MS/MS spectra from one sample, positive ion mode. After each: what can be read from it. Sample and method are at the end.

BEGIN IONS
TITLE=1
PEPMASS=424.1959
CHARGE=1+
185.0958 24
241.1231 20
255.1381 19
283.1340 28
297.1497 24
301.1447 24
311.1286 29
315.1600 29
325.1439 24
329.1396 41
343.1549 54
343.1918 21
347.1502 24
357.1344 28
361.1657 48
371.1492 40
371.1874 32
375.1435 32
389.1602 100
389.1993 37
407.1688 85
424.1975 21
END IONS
Ion C21H30NO8+, likely [M+NH4]+ of C21H26O8; structure open. tR 6.4 min.
Peak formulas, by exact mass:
- m/z 424.1975 C21H30NO8+ (precursor)
- m/z 389.1602 C21H25O7+ (H2O + NH3 lost)
- m/z 375.1435 C20H23O7+ (CH7NO lost)
- m/z 371.1492 C21H23O6+ (2 H2O + NH3 lost)
- m/z 361.1657 C20H25O6+ (CH5NO2 lost)
- m/z 357.1344 C20H21O6+ (CH9NO2 lost)
- m/z 347.1502 C19H23O6+ (C2H7NO2 lost)
- m/z 343.1549 C20H23O5+ (CH7NO3 lost)
- m/z 329.1396 C19H21O5+ (C2H9NO3 lost)
- m/z 325.1439 C20H21O4+ (CH9NO4 lost)
- m/z 315.1600 C19H23O4+ (C2H7NO4 lost)
- m/z 311.1286 C19H19O4+ (C2H11NO4 lost)
- m/z 283.1340 C18H19O3+ (C3H11NO5 lost)
- m/z 255.1381 C17H19O2+ (C4H11NO6 lost)
- m/z 241.1231 C16H17O2+ (C5H13NO6 lost)
- m/z 185.0958 C13H13O+

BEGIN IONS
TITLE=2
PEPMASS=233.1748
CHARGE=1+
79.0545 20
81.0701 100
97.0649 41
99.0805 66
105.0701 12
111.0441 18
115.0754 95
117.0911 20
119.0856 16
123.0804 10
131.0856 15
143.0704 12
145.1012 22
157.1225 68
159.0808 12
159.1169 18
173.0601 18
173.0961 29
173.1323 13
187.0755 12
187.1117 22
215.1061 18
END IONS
Ion formula C12H25O4+; adduct and structure open. tR 6.5 min.
Peak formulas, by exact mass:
- m/z 157.1225 C9H17O2+ (C3H8O2 lost)
- m/z 145.1012 C11H13+ (CH12O4 lost)
- m/z 131.0856 C10H11+ (C2H14O4 lost)
- m/z 123.0804 C8H11O+ (C4H14O3 lost)
- m/z 119.0856 C9H11+ (C3H14O4 lost)
- m/z 117.0911 C6H13O2+ (C6H12O2 lost)
- m/z 115.0754 C6H11O2+ (C6H14O2 lost)
- m/z 111.0441 C6H7O2+ (C6H18O2 lost)
- m/z 105.0701 C8H9+ (C4H16O4 lost)
- m/z 99.0805 C6H11O+ (C6H14O3 lost)
- m/z 97.0649 C6H9O+ (C6H16O3 lost)
- m/z 81.0701 C6H9+ (C6H16O4 lost)
- m/z 79.0545 C6H7+ (C6H18O4 lost)

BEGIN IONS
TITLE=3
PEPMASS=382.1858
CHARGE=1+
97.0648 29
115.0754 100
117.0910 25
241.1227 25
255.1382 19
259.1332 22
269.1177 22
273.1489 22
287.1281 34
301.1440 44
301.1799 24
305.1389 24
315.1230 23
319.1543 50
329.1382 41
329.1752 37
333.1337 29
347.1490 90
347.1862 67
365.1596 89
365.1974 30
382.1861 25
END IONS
Ion formula C19H28NO7+; adduct and structure open. tR 6.6 min.
Peak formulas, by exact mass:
- m/z 382.1861 C19H28NO7+ (precursor)
- m/z 365.1596 C19H25O7+ (NH3 lost)
- m/z 347.1490 C19H23O6+ (H2O + NH3 lost)
- m/z 333.1337 C18H21O6+ (CH7NO lost)
- m/z 329.1382 C19H21O5+ (2 H2O + NH3 lost)
- m/z 319.1543 C18H23O5+ (CH5NO2 lost)
- m/z 315.1230 C18H19O5+ (CH9NO2 lost)
- m/z 305.1389 C17H21O5+ (C2H7NO2 lost)
- m/z 301.1440 C18H21O4+ (CH7NO3 lost)
- m/z 287.1281 C17H19O4+ (C2H9NO3 lost)
- m/z 273.1489 C17H21O3+ (C2H7NO4 lost)
- m/z 269.1177 C17H17O3+ (C2H11NO4 lost)
- m/z 259.1332 C16H19O3+ (C3H9NO4 lost)
- m/z 255.1382 C17H19O2+ (C2H9NO5 lost)
- m/z 241.1227 C16H17O2+ (C3H11NO5 lost)
- m/z 117.0910 C6H13O2+
- m/z 115.0754 C6H11O2+
- m/z 97.0648 C6H9O+

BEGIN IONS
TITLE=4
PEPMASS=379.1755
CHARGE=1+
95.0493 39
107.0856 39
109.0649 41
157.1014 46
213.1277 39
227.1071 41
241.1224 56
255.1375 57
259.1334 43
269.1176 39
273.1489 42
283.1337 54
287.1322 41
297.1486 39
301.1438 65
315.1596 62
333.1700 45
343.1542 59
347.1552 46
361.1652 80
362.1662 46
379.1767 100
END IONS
Ion formula C20H27O7+; adduct and structure open. tR 6.6 min.
Peak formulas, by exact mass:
- m/z 379.1767 C20H27O7+ (precursor)
- m/z 361.1652 C20H25O6+ (H2O lost)
- m/z 343.1542 C20H23O5+ (2 H2O lost)
- m/z 333.1700 C19H25O5+ (CH2O2 lost)
- m/z 315.1596 C19H23O4+ (CH2O2 + H2O lost)
- m/z 301.1438 C18H21O4+ (C2H6O3 lost)
- m/z 297.1486 C19H21O3+ (CH6O4 lost)
- m/z 283.1337 C18H19O3+ (C2H8O4 lost)
- m/z 273.1489 C17H21O3+ (C3H6O4 lost)
- m/z 269.1176 C17H17O3+ (C3H10O4 lost)
- m/z 259.1334 C16H19O3+ (C4H8O4 lost)
- m/z 255.1375 C17H19O2+ (C3H8O5 lost)
- m/z 241.1224 C16H17O2+ (C4H10O5 lost)
- m/z 227.1071 C15H15O2+ (C5H12O5 lost)
- m/z 213.1277 C15H17O+ (C5H10O6 lost)
- m/z 157.1014 C12H13+
- m/z 109.0649 C7H9O+
- m/z 107.0856 C8H11+
- m/z 95.0493 C6H7O+

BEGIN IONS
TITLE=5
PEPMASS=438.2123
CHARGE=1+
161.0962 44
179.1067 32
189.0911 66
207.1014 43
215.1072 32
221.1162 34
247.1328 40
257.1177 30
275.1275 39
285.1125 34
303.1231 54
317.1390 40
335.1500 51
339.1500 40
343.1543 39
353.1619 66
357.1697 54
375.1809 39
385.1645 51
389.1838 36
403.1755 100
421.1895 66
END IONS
Ion formula C22H32NO8+; adduct and structure open. tR 6.6 min.
Peak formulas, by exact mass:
- m/z 403.1755 C22H27O7+ (H2O + NH3 lost)
- m/z 389.1838 C21H27NO6+•
- m/z 385.1645 C22H25O6+ (2 H2O + NH3 lost)
- m/z 375.1809 C21H27O6+ (CH5NO2 lost)
- m/z 357.1697 C21H25O5+ (CH7NO3 lost)
- m/z 353.1619 C21H23NO4+•
- m/z 343.1543 C20H23O5+ (C2H9NO3 lost)
- m/z 335.1500 C18H23O6+ (C4H9NO2 lost)
- m/z 317.1390 C18H21O5+ (C4H11NO3 lost)
- m/z 303.1231 C17H19O5+ (C5H13NO3 lost)
- m/z 275.1275 C16H19O4+ (C6H13NO4 lost)
- m/z 257.1177 C16H17O3+ (C6H15NO5 lost)
- m/z 247.1328 C15H19O3+ (C7H13NO5 lost)
- m/z 215.1072 C14H15O2+
- m/z 207.1014 C12H15O3+
- m/z 189.0911 C12H13O2+
- m/z 179.1067 C11H15O2+
- m/z 161.0962 C11H13O+

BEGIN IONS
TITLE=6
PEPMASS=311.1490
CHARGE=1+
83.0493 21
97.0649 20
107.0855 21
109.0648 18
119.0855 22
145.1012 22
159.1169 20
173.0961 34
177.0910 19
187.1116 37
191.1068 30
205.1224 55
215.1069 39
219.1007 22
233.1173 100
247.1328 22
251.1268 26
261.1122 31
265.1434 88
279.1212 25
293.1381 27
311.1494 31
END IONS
Ion C16H23O6+, likely [M+H]+ of C16H22O6; structure open. tR 6.6 min.
Peak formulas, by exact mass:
- m/z 311.1494 C16H23O6+ (precursor)
- m/z 293.1381 C16H21O5+ (H2O lost)
- m/z 265.1434 C15H21O4+ (CH2O2 lost)
- m/z 261.1122 C15H17O4+ (CH6O2 lost)
- m/z 247.1328 C15H19O3+ (CH2O2 + H2O lost)
- m/z 233.1173 C14H17O3+ (C2H6O3 lost)
- m/z 219.1007 C13H15O3+ (C3H8O3 lost)
- m/z 215.1069 C14H15O2+ (C2H8O4 lost)
- m/z 205.1224 C13H17O2+ (C3H6O4 lost)
- m/z 191.1068 C12H15O2+ (C4H8O4 lost)
- m/z 187.1116 C13H15O+ (C3H8O5 lost)
- m/z 177.0910 C11H13O2+ (C5H10O4 lost)
- m/z 173.0961 C12H13O+ (C4H10O5 lost)
- m/z 159.1169 C12H15+ (C4H8O6 lost)
- m/z 145.1012 C11H13+ (C5H10O6 lost)
- m/z 119.0855 C9H11+ (C7H12O6 lost)
- m/z 109.0648 C7H9O+
- m/z 107.0855 C8H11+
- m/z 97.0649 C6H9O+
- m/z 83.0493 C5H7O+

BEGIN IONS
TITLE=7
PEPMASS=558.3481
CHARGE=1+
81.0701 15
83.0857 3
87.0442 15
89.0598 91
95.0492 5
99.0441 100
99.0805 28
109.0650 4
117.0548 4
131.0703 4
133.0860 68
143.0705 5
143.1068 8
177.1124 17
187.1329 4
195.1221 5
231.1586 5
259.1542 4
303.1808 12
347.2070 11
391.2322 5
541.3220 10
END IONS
Ion C25H52NO12+, likely [M+NH4]+ of C25H48O12; structure open. tR 6.7 min.
Peak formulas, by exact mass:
- m/z 541.3220 C25H49O12+ (NH3 lost)
- m/z 303.1808 C15H27O6+
- m/z 259.1542 C13H23O5+
- m/z 231.1586 C12H23O4+
- m/z 195.1221 C8H19O5+
- m/z 187.1329 C10H19O3+
- m/z 177.1124 C8H17O4+
- m/z 143.1068 C8H15O2+
- m/z 143.0705 C7H11O3+
- m/z 133.0860 C6H13O3+
- m/z 131.0703 C6H11O3+
- m/z 117.0548 C5H9O3+
- m/z 99.0805 C6H11O+
- m/z 99.0441 C5H7O2+
- m/z 95.0492 C6H7O+
- m/z 89.0598 C4H9O2+
- m/z 87.0442 C4H7O2+
- m/z 81.0701 C6H9+

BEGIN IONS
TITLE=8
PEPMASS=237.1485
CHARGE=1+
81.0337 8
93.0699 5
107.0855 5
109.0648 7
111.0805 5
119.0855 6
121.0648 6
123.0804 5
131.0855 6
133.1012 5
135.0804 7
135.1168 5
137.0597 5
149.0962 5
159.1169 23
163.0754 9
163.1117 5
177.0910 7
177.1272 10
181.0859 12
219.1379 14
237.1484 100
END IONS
Ion C14H21O3+, likely [M+H]+ of C14H20O3; structure open. tR 6.7 min.
Peak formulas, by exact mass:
- m/z 237.1484 C14H21O3+ (precursor)
- m/z 219.1379 C14H19O2+ (H2O lost)
- m/z 181.0859 C10H13O3+ (C4H8 lost)
- m/z 177.1272 C12H17O+ (C2H4O2 lost)
- m/z 177.0910 C11H13O2+ (C3H8O lost)
- m/z 163.1117 C11H15O+ (C3H6O2 lost)
- m/z 163.0754 C10H11O2+ (C4H10O lost)
- m/z 159.1169 C12H15+ (C2H6O3 lost)
- m/z 149.0962 C10H13O+ (C4H8O2 lost)
- m/z 137.0597 C8H9O2+ (C6H12O lost)
- m/z 135.1168 C10H15+ (C4H6O3 lost)
- m/z 135.0804 C9H11O+ (C5H10O2 lost)
- m/z 133.1012 C10H13+ (C4H8O3 lost)
- m/z 131.0855 C10H11+ (C4H10O3 lost)
- m/z 123.0804 C8H11O+ (C6H10O2 lost)
- m/z 121.0648 C8H9O+ (C6H12O2 lost)
- m/z 119.0855 C9H11+ (C5H10O3 lost)
- m/z 111.0805 C7H11O+ (C7H10O2 lost)
- m/z 109.0648 C7H9O+ (C7H12O2 lost)
- m/z 107.0855 C8H11+ (C6H10O3 lost)
- m/z 93.0699 C7H9+ (C7H12O3 lost)
- m/z 81.0337 C5H5O+ (C9H16O2 lost)

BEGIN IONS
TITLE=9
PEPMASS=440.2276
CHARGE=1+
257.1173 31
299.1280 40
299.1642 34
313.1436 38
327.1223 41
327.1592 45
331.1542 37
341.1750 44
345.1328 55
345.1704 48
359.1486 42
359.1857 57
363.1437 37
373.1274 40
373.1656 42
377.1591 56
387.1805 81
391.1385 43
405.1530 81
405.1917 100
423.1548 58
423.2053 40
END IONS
Ion C22H34NO8+, likely [M+NH4]+ of C22H30O8; structure open. tR 6.7 min.
Peak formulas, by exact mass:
- m/z 405.1917 C22H29O7+ (H2O + NH3 lost)
- m/z 387.1805 C22H27O6+ (2 H2O + NH3 lost)
- m/z 377.1591 C20H25O7+ (C2H9NO lost)
- m/z 373.1656 C21H25O6+ (CH9NO2 lost)
- m/z 363.1437 C19H23O7+ (C3H11NO lost)
- m/z 359.1857 C21H27O5+ (CH7NO3 lost)
- m/z 359.1486 C20H23O6+ (C2H11NO2 lost)
- m/z 345.1704 C20H25O5+ (C2H9NO3 lost)
- m/z 345.1328 C19H21O6+ (C3H13NO2 lost)
- m/z 341.1750 C21H25O4+ (CH9NO4 lost)
- m/z 331.1542 C19H23O5+ (C3H11NO3 lost)
- m/z 327.1592 C20H23O4+ (C2H11NO4 lost)
- m/z 327.1223 C19H19O5+ (C3H15NO3 lost)
- m/z 313.1436 C19H21O4+ (C3H13NO4 lost)
- m/z 299.1642 C19H23O3+ (C3H11NO5 lost)

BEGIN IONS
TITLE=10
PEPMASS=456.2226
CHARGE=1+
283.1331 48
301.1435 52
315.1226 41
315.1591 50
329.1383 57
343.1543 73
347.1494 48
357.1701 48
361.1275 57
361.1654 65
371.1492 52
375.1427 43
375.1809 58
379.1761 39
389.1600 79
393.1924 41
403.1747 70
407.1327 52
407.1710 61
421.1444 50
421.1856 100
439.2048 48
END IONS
Ion C22H34NO9+, likely [M+NH4]+ of C22H30O9; structure open. tR 6.7 min.
Peak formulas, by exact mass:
- m/z 421.1856 C22H29O8+ (H2O + NH3 lost)
- m/z 407.1710 C21H27O8+ (CH7NO lost)
- m/z 403.1747 C22H27O7+ (2 H2O + NH3 lost)
- m/z 389.1600 C21H25O7+ (CH9NO2 lost)
- m/z 379.1761 C20H27O7+ (C2H7NO2 lost)
- m/z 375.1809 C21H27O6+ (CH7NO3 lost)
- m/z 371.1492 C21H23O6+ (CH11NO3 lost)
- m/z 361.1654 C20H25O6+ (C2H9NO3 lost)
- m/z 361.1275 C19H21O7+ (C3H13NO2 lost)
- m/z 357.1701 C21H25O5+ (CH9NO4 lost)
- m/z 347.1494 C19H23O6+ (C3H11NO3 lost)
- m/z 343.1543 C20H23O5+ (C2H11NO4 lost)
- m/z 329.1383 C19H21O5+ (C3H13NO4 lost)
- m/z 315.1591 C19H23O4+ (C3H11NO5 lost)

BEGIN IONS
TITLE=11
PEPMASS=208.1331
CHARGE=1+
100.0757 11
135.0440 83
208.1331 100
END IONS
Ion formula C12H18NO2+; adduct and structure open. Class: Benzene and substituted derivatives. tR 6.7 min.
Peak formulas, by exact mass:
- m/z 208.1331 C12H18NO2+ (precursor)
- m/z 135.0440 C8H7O2+ (C4H11N lost)
- m/z 100.0757 C5H10NO+ (C7H8O lost)

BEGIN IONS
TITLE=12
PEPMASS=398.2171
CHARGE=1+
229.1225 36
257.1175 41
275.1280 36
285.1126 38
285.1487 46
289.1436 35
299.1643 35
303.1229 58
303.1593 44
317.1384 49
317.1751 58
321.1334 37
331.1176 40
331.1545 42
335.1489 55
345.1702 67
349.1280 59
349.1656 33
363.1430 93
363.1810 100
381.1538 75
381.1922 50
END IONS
Ion C20H32NO7+, likely [M+NH4]+ of C20H28O7; structure open. tR 6.7 min.
Peak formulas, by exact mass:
- m/z 381.1922 C20H29O7+ (NH3 lost)
- m/z 363.1810 C20H27O6+ (H2O + NH3 lost)
- m/z 349.1656 C19H25O6+ (CH7NO lost)
- m/z 345.1702 C20H25O5+ (2 H2O + NH3 lost)
- m/z 335.1489 C18H23O6+ (C2H9NO lost)
- m/z 331.1545 C19H23O5+ (CH9NO2 lost)
- m/z 321.1334 C17H21O6+ (C3H11NO lost)
- m/z 317.1751 C19H25O4+ (CH7NO3 lost)
- m/z 317.1384 C18H21O5+ (C2H11NO2 lost)
- m/z 303.1593 C18H23O4+ (C2H9NO3 lost)
- m/z 303.1229 C17H19O5+ (C3H13NO2 lost)
- m/z 299.1643 C19H23O3+ (CH9NO4 lost)
- m/z 289.1436 C17H21O4+ (C3H11NO3 lost)
- m/z 285.1487 C18H21O3+ (C2H11NO4 lost)
- m/z 285.1126 C17H17O4+ (C3H15NO3 lost)

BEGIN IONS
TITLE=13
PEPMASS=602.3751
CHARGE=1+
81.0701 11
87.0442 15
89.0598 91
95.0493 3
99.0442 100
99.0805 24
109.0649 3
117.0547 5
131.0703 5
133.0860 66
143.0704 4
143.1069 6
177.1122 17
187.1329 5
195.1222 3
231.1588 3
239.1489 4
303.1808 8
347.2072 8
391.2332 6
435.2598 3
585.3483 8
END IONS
Ion C27H56NO13+, likely [M+NH4]+ of C27H52O13; structure open. tR 6.8 min.
Peak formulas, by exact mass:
- m/z 585.3483 C27H53O13+ (NH3 lost)
- m/z 303.1808 C15H27O6+
- m/z 239.1489 C10H23O6+
- m/z 187.1329 C10H19O3+
- m/z 177.1122 C8H17O4+
- m/z 143.1069 C8H15O2+
- m/z 143.0704 C7H11O3+
- m/z 133.0860 C6H13O3+
- m/z 131.0703 C6H11O3+
- m/z 117.0547 C5H9O3+
- m/z 99.0805 C6H11O+
- m/z 99.0442 C5H7O2+
- m/z 89.0598 C4H9O2+
- m/z 87.0442 C4H7O2+
- m/z 81.0701 C6H9+

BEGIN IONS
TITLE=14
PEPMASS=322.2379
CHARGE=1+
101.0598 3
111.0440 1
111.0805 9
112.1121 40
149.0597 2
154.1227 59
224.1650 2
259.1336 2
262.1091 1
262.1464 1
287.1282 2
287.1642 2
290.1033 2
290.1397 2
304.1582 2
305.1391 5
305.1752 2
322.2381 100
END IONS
Ion formula C19H32NO3+; adduct and structure open. tR 6.8 min.
Peak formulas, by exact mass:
- m/z 322.2381 C19H32NO3+ (precursor)
- m/z 154.1227 C9H16NO+ (C10H16O2 lost)
- m/z 112.1121 C7H14N+
- m/z 111.0805 C7H11O+
- m/z 101.0598 C5H9O2+

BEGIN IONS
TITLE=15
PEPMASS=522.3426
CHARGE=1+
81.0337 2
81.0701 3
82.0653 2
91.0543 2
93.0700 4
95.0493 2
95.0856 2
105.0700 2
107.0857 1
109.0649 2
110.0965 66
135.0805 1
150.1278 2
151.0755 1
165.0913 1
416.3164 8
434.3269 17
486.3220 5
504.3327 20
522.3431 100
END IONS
Ion formula C29H48NO7+; adduct and structure open. tR 6.8 min.
Peak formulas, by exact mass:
- m/z 522.3431 C29H48NO7+ (precursor)
- m/z 504.3327 C29H46NO6+ (H2O lost)
- m/z 486.3220 C29H44NO5+ (2 H2O lost)
- m/z 434.3269 C26H44NO4+ (C3H4O3 lost)
- m/z 416.3164 C26H42NO3+ (C3H6O4 lost)
- m/z 110.0965 C7H12N+
- m/z 93.0700 C7H9+

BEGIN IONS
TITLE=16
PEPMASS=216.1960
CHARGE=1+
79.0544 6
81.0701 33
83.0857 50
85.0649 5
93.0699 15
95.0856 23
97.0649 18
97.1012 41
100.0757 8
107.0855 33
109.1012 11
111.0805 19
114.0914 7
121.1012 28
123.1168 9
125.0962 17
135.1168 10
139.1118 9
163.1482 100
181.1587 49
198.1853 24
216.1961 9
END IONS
Ion formula C12H26NO2+; adduct and structure open. tR 6.8 min.
Peak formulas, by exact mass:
- m/z 216.1961 C12H26NO2+ (precursor)
- m/z 198.1853 C12H24NO+ (H2O lost)
- m/z 181.1587 C12H21O+ (H2O + NH3 lost)
- m/z 163.1482 C12H19+ (2 H2O + NH3 lost)
- m/z 139.1118 C9H15O+ (C3H11NO lost)
- m/z 135.1168 C10H15+ (C2H11NO2 lost)
- m/z 123.1168 C9H15+ (C3H11NO2 lost)
- m/z 121.1012 C9H13+ (C3H13NO2 lost)
- m/z 114.0914 C6H12NO+ (C6H14O lost)
- m/z 111.0805 C7H11O+ (C5H15NO lost)
- m/z 109.1012 C8H13+ (C4H13NO2 lost)
- m/z 107.0855 C8H11+ (C4H15NO2 lost)
- m/z 100.0757 C5H10NO+ (C7H16O lost)
- m/z 97.1012 C7H13+ (C5H13NO2 lost)
- m/z 97.0649 C6H9O+ (C6H17NO lost)
- m/z 95.0856 C7H11+ (C5H15NO2 lost)
- m/z 93.0699 C7H9+ (C5H17NO2 lost)
- m/z 85.0649 C5H9O+ (C7H17NO lost)
- m/z 83.0857 C6H11+ (C6H15NO2 lost)
- m/z 81.0701 C6H9+ (C6H17NO2 lost)
- m/z 79.0544 C6H7+ (C6H19NO2 lost)

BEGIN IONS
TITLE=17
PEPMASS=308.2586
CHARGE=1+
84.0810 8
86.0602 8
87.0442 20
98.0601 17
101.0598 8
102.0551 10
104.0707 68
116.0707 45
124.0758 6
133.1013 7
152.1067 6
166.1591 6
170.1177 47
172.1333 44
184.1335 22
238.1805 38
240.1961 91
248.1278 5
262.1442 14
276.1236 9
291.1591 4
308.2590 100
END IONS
Ion formula C19H34NO2+; adduct and structure open. tR 6.8 min.
Peak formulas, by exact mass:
- m/z 308.2590 C19H34NO2+ (precursor)
- m/z 240.1961 C14H26NO2+ (C5H8 lost)
- m/z 238.1805 C14H24NO2+ (C5H10 lost)
- m/z 184.1335 C10H18NO2+ (C9H16 lost)
- m/z 172.1333 C9H18NO2+ (C10H16 lost)
- m/z 170.1177 C9H16NO2+ (C10H18 lost)
- m/z 166.1591 C11H20N+ (C8H14O2 lost)
- m/z 152.1067 C9H14NO+ (C10H20O lost)
- m/z 133.1013 C10H13+ (C9H21NO2 lost)
- m/z 124.0758 C7H10NO+ (C12H24O lost)
- m/z 116.0707 C5H10NO2+ (C14H24 lost)
- m/z 104.0707 C4H10NO2+
- m/z 102.0551 C4H8NO2+
- m/z 101.0598 C5H9O2+
- m/z 98.0601 C5H8NO+
- m/z 87.0442 C4H7O2+
- m/z 86.0602 C4H8NO+
- m/z 84.0810 C5H10N+

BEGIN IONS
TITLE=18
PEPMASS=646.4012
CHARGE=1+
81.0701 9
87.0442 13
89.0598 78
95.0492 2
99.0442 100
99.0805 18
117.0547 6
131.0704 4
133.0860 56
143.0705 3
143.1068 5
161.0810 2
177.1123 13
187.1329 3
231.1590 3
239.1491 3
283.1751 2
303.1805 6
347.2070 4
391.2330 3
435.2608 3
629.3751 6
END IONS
Ion C29H60NO14+, likely [M+NH4]+ of C29H56O14; structure open. tR 6.8 min.
Structure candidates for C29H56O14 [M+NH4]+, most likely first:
- C#CCOCCOCCOCCOCCOCCOCCOCCOCCOCCOCCOCCOCCOCCO 0.21
- none of these 0.79
Peak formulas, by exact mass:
- m/z 629.3751 C29H57O14+ (NH3 lost)
- m/z 347.2070 C17H31O7+
- m/z 303.1805 C15H27O6+
- m/z 177.1123 C8H17O4+
- m/z 143.1068 C8H15O2+
- m/z 133.0860 C6H13O3+
- m/z 131.0704 C6H11O3+
- m/z 117.0547 C5H9O3+
- m/z 99.0805 C6H11O+
- m/z 99.0442 C5H7O2+
- m/z 89.0598 C4H9O2+
- m/z 87.0442 C4H7O2+
- m/z 81.0701 C6H9+

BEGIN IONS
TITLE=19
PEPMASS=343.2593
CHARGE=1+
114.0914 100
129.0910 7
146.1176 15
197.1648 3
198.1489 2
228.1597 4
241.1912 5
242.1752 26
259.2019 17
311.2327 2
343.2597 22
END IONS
Ion C18H35N2O4+, likely [M+H]+ of C18H34N2O4; structure open. Class: Fatty Acyls. tR 6.9 min.
Peak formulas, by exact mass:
- m/z 343.2597 C18H35N2O4+ (precursor)
- m/z 259.2019 C13H27N2O3+ (C5H8O lost)
- m/z 242.1752 C13H24NO3+ (C5H11NO lost)
- m/z 241.1912 C13H25N2O2+ (C5H10O2 lost)
- m/z 228.1597 C12H22NO3+ (C6H13NO lost)
- m/z 146.1176 C7H16NO2+ (C11H19NO2 lost)
- m/z 129.0910 C7H13O2+
- m/z 114.0914 C6H12NO+

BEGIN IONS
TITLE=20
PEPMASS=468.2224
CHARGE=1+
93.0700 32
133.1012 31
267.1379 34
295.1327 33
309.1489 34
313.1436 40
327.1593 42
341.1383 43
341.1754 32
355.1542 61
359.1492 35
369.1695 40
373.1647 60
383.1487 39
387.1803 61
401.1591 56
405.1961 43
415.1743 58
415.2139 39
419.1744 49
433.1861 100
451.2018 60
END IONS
Ion C23H34NO9+, likely [M+NH4]+ of C23H30O9; structure open. tR 6.9 min.
Peak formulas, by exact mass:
- m/z 433.1861 C23H29O8+ (H2O + NH3 lost)
- m/z 415.1743 C23H27O7+ (2 H2O + NH3 lost)
- m/z 401.1591 C22H25O7+ (CH9NO2 lost)
- m/z 387.1803 C22H27O6+ (CH7NO3 lost)
- m/z 383.1487 C22H23O6+ (CH11NO3 lost)
- m/z 373.1647 C21H25O6+ (C2H9NO3 lost)
- m/z 369.1695 C22H25O5+ (CH9NO4 lost)
- m/z 359.1492 C20H23O6+ (C3H11NO3 lost)
- m/z 355.1542 C21H23O5+ (C2H11NO4 lost)
- m/z 341.1754 C21H25O4+ (C2H9NO5 lost)
- m/z 341.1383 C20H21O5+ (C3H13NO4 lost)
- m/z 327.1593 C20H23O4+ (C3H11NO5 lost)
- m/z 309.1489 C20H21O3+ (C3H13NO6 lost)
- m/z 133.1012 C10H13+
- m/z 93.0700 C7H9+

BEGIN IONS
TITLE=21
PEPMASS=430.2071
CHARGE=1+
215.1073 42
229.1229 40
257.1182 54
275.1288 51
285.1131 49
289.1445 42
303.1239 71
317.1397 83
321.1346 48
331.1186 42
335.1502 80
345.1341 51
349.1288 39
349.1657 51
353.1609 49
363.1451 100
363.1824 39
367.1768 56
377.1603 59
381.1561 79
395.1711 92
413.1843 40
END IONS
Ion C20H32NO9+, likely [M+NH4]+ of C20H28O9; structure open. tR 6.9 min.
Peak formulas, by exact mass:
- m/z 395.1711 C20H27O8+ (H2O + NH3 lost)
- m/z 377.1603 C20H25O7+ (2 H2O + NH3 lost)
- m/z 363.1451 C19H23O7+ (CH9NO2 lost)
- m/z 349.1657 C19H25O6+ (CH7NO3 lost)
- m/z 349.1288 C18H21O7+ (C2H11NO2 lost)
- m/z 345.1341 C19H21O6+ (CH11NO3 lost)
- m/z 331.1186 C18H19O6+ (C2H13NO3 lost)
- m/z 303.1239 C17H19O5+ (C3H13NO4 lost)
- m/z 289.1445 C17H21O4+ (C3H11NO5 lost)
- m/z 285.1131 C17H17O4+ (C3H15NO5 lost)
- m/z 229.1229 C15H17O2+
- m/z 215.1073 C14H15O2+

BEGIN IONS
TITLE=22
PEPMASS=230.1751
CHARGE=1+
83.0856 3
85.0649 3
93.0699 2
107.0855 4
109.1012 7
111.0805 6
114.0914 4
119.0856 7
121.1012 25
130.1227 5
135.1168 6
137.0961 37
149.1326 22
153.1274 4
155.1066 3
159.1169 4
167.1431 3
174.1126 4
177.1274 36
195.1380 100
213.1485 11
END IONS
Ion C12H24NO3+, likely [M+NH4]+ of C12H20O3; structure open. tR 6.9 min.
Peak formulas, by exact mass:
- m/z 213.1485 C12H21O3+ (NH3 lost)
- m/z 195.1380 C12H19O2+ (H2O + NH3 lost)
- m/z 177.1274 C12H17O+ (2 H2O + NH3 lost)
- m/z 159.1169 C12H15+ (H9NO3 lost)
- m/z 153.1274 C10H17O+ (C2H7NO2 lost)
- m/z 149.1326 C11H17+ (CH7NO3 lost)
- m/z 137.0961 C9H13O+ (C3H11NO2 lost)
- m/z 135.1168 C10H15+ (C2H9NO3 lost)
- m/z 121.1012 C9H13+ (C3H11NO3 lost)
- m/z 119.0856 C9H11+ (C3H13NO3 lost)
- m/z 111.0805 C7H11O+ (C5H13NO2 lost)
- m/z 109.1012 C8H13+ (C4H11NO3 lost)
- m/z 107.0855 C8H11+ (C4H13NO3 lost)

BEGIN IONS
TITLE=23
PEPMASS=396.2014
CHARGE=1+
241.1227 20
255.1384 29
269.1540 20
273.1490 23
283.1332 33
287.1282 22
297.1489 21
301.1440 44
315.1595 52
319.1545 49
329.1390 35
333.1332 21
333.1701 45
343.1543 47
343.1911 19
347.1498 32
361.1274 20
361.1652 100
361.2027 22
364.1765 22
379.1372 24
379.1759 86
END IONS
Ion formula C20H30NO7+; adduct and structure open. tR 6.9 min.
Peak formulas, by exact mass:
- m/z 379.1759 C20H27O7+ (NH3 lost)
- m/z 364.1765 C19H26NO6+ (CH4O lost)
- m/z 361.1652 C20H25O6+ (H2O + NH3 lost)
- m/z 347.1498 C19H23O6+ (CH7NO lost)
- m/z 343.1543 C20H23O5+ (2 H2O + NH3 lost)
- m/z 333.1701 C19H25O5+ (CH5NO2 lost)
- m/z 333.1332 C18H21O6+ (C2H9NO lost)
- m/z 329.1390 C19H21O5+ (CH9NO2 lost)
- m/z 319.1545 C18H23O5+ (C2H7NO2 lost)
- m/z 315.1595 C19H23O4+ (CH7NO3 lost)
- m/z 301.1440 C18H21O4+ (C2H9NO3 lost)
- m/z 297.1489 C19H21O3+ (CH9NO4 lost)
- m/z 287.1282 C17H19O4+ (C3H11NO3 lost)
- m/z 283.1332 C18H19O3+ (C2H11NO4 lost)
- m/z 273.1490 C17H21O3+ (C3H9NO4 lost)
- m/z 269.1540 C18H21O2+ (C2H9NO5 lost)
- m/z 255.1384 C17H19O2+ (C3H11NO5 lost)

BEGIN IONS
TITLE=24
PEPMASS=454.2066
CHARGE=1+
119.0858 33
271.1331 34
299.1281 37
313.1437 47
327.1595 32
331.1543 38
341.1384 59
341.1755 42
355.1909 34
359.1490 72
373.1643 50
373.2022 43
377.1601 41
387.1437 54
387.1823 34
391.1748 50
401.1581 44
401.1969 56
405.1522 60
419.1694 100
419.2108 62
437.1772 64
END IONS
Ion C22H32NO9+, likely [M+NH4]+ of C22H28O9; structure open. tR 6.9 min.
Peak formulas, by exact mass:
- m/z 419.1694 C22H27O8+ (H2O + NH3 lost)
- m/z 391.1748 C21H27O7+ (CH5NO2 lost)
- m/z 387.1437 C21H23O7+ (CH9NO2 lost)
- m/z 377.1601 C20H25O7+ (C2H7NO2 lost)
- m/z 373.1643 C21H25O6+ (CH7NO3 lost)
- m/z 359.1490 C20H23O6+ (C2H9NO3 lost)
- m/z 341.1755 C21H25O4+ (CH7NO5 lost)
- m/z 341.1384 C20H21O5+ (C2H11NO4 lost)
- m/z 331.1543 C19H23O5+ (C3H9NO4 lost)
- m/z 327.1595 C20H23O4+ (C2H9NO5 lost)
- m/z 313.1437 C19H21O4+ (C3H11NO5 lost)
- m/z 271.1331 C17H19O3+ (C5H13NO6 lost)
- m/z 119.0858 C9H11+

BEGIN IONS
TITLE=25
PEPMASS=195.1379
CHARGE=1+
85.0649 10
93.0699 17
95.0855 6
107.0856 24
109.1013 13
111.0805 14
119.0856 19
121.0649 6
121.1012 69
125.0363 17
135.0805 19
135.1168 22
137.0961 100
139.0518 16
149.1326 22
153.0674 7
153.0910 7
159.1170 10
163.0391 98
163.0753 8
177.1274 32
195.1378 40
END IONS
Ion formula C12H19O2+; adduct and structure open. Possibly an in-source product of scan 22. tR 7.0 min.
Peak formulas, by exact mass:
- m/z 195.1378 C12H19O2+ (precursor)
- m/z 177.1274 C12H17O+ (H2O lost)
- m/z 159.1170 C12H15+ (2 H2O lost)
- m/z 153.0910 C9H13O2+ (C3H6 lost)
- m/z 149.1326 C11H17+ (CH2O2 lost)
- m/z 137.0961 C9H13O+ (C3H6O lost)
- m/z 135.1168 C10H15+ (C2H4O2 lost)
- m/z 135.0805 C9H11O+ (C3H8O lost)
- m/z 121.1012 C9H13+ (C3H6O2 lost)
- m/z 121.0649 C8H9O+ (C4H10O lost)
- m/z 119.0856 C9H11+ (C3H8O2 lost)
- m/z 111.0805 C7H11O+ (C5H8O lost)
- m/z 109.1013 C8H13+ (C4H6O2 lost)
- m/z 107.0856 C8H11+ (C4H8O2 lost)
- m/z 95.0855 C7H11+ (C5H8O2 lost)
- m/z 93.0699 C7H9+ (C5H10O2 lost)
- m/z 85.0649 C5H9O+ (C7H10O lost)

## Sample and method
Source given for the study: environmental samples
MS platform: Q Exactive
Study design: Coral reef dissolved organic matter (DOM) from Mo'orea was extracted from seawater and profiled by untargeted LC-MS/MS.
Material: seawater DOM (PPL extract)
Method: Q Exactive LC-MS/MS, PPL extract
Setting: coral reef, Mo'orea
Title: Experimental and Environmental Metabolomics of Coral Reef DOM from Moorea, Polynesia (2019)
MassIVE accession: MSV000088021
